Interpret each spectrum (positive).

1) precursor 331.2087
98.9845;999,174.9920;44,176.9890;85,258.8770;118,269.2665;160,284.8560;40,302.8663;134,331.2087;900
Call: Likely formula C15H32O6 ([M+Na]+, ion C15H32NaO6+). This ion alone may not settle the call. tR 32 s.

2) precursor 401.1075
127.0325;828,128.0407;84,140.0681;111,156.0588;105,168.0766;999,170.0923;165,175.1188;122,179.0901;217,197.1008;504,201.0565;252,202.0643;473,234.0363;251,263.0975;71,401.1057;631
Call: Likely formula C14H20N6O4S2 ([M+H]+, ion C14H21N6O4S2+). Class: Carboxylic acids and derivatives. tR 48 s.
Structure candidates for C14H20N6O4S2 [M+H]+, most likely first: ovothiol A disulfide, Cn1cnc(SSc2ncn(C)c2CC(N)C(=O)O)c1CC(N)C(=O)O 44% | Cn1cnc(CC(N)C(=O)O)c1SSc1c(CC(N)C(=O)O)ncn1C 14% | other 42%
Peak formulas, by exact mass: m/z 127.0325 C5H7N2S+ | m/z 156.0588 C6H10N3S+ | m/z 168.0766 C7H10N3O2+ | m/z 170.0923 C7H12N3O2+ | m/z 175.1188 C6H15N4O2+ | m/z 202.0643 C7H12N3O2S+ | m/z 234.0363 C7H12N3O2S2+ | m/z 263.0975 C12H15N4OS+ | m/z 401.1057 C14H21N6O4S2+ precursor

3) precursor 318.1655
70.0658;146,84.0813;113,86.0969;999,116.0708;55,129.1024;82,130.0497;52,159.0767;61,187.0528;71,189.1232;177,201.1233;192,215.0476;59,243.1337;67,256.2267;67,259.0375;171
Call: Likely formula C13H23N3O6 ([M+H]+, ion C13H24N3O6+). tR 59 s.
Peak formulas, by exact mass: m/z 70.0658 C4H8N+ | m/z 84.0813 C5H10N+ | m/z 86.0969 C5H12N+ | m/z 116.0708 C5H10NO2+ | m/z 129.1024 C6H13N2O+ | m/z 130.0497 C5H8NO3+ | m/z 159.0767 C6H11N2O3+ | m/z 189.1232 C8H17N2O3+ | m/z 201.1233 C9H17N2O3+ | m/z 243.1337 C11H19N2O4+ (C2H5NO2 lost)

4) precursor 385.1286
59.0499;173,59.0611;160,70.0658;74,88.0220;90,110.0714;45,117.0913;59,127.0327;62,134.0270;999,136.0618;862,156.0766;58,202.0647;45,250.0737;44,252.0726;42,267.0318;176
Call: Formula C14H20N6O5S, ion [M+H]+. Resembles S-adenosylhomocysteine (Nc1ncnc2c1ncn2C1OC(CSCCC(N)C(=O)O)C(O)C1O) but not peak for peak; possibly an isomer. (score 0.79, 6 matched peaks). tR 68 s.
Peak formulas, by exact mass: m/z 88.0220 C3H6NS+ | m/z 134.0270 C4H8NO2S+

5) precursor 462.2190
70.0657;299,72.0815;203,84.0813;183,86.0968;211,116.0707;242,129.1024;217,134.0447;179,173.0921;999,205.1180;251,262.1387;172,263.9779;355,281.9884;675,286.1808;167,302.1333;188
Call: Likely formula C18H31N5O9 ([M+H]+, ion C18H32N5O9+). Class: Carboxylic acids and derivatives. tR 86 s.
Structure candidates for C18H31N5O9 [M+H]+, most likely first: Ala-gamma-Glu-meso-Dap-Ala, CC(N)C(=O)NC(CCC(=O)NC(CCCC(N)C(=O)O)C(=O)NC(C)C(=O)O)C(=O)O 49% | other 51%
Peak formulas, by exact mass: m/z 70.0657 C4H8N+ | m/z 72.0815 C4H10N+ | m/z 84.0813 C5H10N+ | m/z 86.0968 C5H12N+ | m/z 116.0707 C5H10NO2+ | m/z 129.1024 C6H13N2O+ | m/z 134.0447 C4H8NO4+ | m/z 173.0921 C7H13N2O3+ | m/z 205.1180 C8H17N2O4+

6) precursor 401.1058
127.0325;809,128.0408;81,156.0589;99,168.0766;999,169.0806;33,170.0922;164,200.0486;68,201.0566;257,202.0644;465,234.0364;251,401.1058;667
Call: Likely formula C14H20N6O4S2 ([M+H]+, ion C14H21N6O4S2+). Class: Carboxylic acids and derivatives. tR 87 s.
Structure candidates for C14H20N6O4S2 [M+H]+, most likely first: ovothiol A disulfide, Cn1cnc(SSc2ncn(C)c2CC(N)C(=O)O)c1CC(N)C(=O)O 44% | Cn1cnc(CC(N)C(=O)O)c1SSc1c(CC(N)C(=O)O)ncn1C 14% | other 42%
Peak formulas, by exact mass: m/z 127.0325 C5H7N2S+ | m/z 156.0589 C6H10N3S+ | m/z 168.0766 C7H10N3O2+ | m/z 170.0922 C7H12N3O2+ | m/z 200.0486 C7H10N3O2S+ | m/z 202.0644 C7H12N3O2S+ | m/z 234.0364 C7H12N3O2S2+ | m/z 401.1058 C14H21N6O4S2+ precursor

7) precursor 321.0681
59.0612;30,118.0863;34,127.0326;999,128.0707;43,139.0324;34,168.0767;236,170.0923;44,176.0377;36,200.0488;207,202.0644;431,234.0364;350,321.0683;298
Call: Likely formula C10H16N4O4S2 ([M+H]+, ion C10H17N4O4S2+). tR 91 s.
Structure candidates for C10H16N4O4S2 [M+H]+, most likely first: Cn1cnc(SSCC(N)C(=O)O)c1CC(N)C(=O)O (in silico) 21% | other 79%
Peak formulas, by exact mass: m/z 127.0326 C5H7N2S+ | m/z 128.0707 C6H10NO2+ | m/z 168.0767 C7H10N3O2+ | m/z 170.0923 C7H12N3O2+ | m/z 200.0488 C7H10N3O2S+ | m/z 202.0644 C7H12N3O2S+ | m/z 234.0364 C7H12N3O2S2+ (C3H5NO2 lost) | m/z 321.0683 C10H17N4O4S2+ precursor

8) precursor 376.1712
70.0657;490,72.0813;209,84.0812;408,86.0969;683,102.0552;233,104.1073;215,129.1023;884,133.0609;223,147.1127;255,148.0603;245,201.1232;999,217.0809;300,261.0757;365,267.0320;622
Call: Likely formula C15H25N3O8 ([M+H]+, ion C15H26N3O8+). tR 93 s.
Peak formulas, by exact mass: m/z 70.0657 C4H8N+ | m/z 72.0813 C4H10N+ | m/z 84.0812 C5H10N+ | m/z 86.0969 C5H12N+ | m/z 102.0552 C4H8NO2+ | m/z 104.1073 C5H14NO+ | m/z 129.1023 C6H13N2O+ | m/z 133.0609 C4H9N2O3+ | m/z 147.1127 C6H15N2O2+ | m/z 148.0603 C5H10NO4+ | m/z 201.1232 C9H17N2O3+ | m/z 261.0757 C14H13O5+

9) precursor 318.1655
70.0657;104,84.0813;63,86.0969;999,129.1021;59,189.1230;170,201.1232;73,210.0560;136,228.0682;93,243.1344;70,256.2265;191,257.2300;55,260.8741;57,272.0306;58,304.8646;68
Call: Likely formula C13H23N3O6 ([M+H]+, ion C13H24N3O6+). tR 93 s.
Peak formulas, by exact mass: m/z 70.0657 C4H8N+ | m/z 84.0813 C5H10N+ | m/z 86.0969 C5H12N+ | m/z 129.1021 C6H13N2O+ | m/z 189.1230 C8H17N2O3+ | m/z 201.1232 C9H17N2O3+ | m/z 243.1344 C11H19N2O4+ (C2H5NO2 lost)

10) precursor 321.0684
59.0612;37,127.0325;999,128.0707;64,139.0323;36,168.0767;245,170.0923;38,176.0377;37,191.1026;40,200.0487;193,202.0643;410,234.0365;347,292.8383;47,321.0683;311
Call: Likely formula C10H16N4O4S2 ([M+H]+, ion C10H17N4O4S2+). tR 131 s.
Structure candidates for C10H16N4O4S2 [M+H]+, most likely first: Cn1cnc(SSCC(N)C(=O)O)c1CC(N)C(=O)O (in silico) 21% | other 79%
Peak formulas, by exact mass: m/z 127.0325 C5H7N2S+ | m/z 128.0707 C6H10NO2+ | m/z 168.0767 C7H10N3O2+ | m/z 200.0487 C7H10N3O2S+ | m/z 202.0643 C7H12N3O2S+ | m/z 234.0365 C7H12N3O2S2+ (C3H5NO2 lost) | m/z 321.0683 C10H17N4O4S2+ precursor

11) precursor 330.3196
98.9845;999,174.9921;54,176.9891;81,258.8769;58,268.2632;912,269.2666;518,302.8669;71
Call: Not annotated. tR 186 s.

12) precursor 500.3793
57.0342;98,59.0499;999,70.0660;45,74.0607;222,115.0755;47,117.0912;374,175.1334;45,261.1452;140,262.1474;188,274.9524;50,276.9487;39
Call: Composition C24H54NO9+; not identified further. Class: Organooxygen compounds. tR 210 s.
Peak formulas, by exact mass: m/z 57.0342 C3H5O+ | m/z 59.0499 C3H7O+ | m/z 115.0755 C6H11O2+ | m/z 117.0912 C6H13O2+ | m/z 175.1334 C9H19O3+

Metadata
Organism or sample type: Bathymodiolus puteoserpentis
Acquired on: Q Exactive
Preparation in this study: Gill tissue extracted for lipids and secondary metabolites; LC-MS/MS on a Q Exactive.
Material: gill tissue
Project: Bathymodiolus comp
Keywords: metabolomics
Accession: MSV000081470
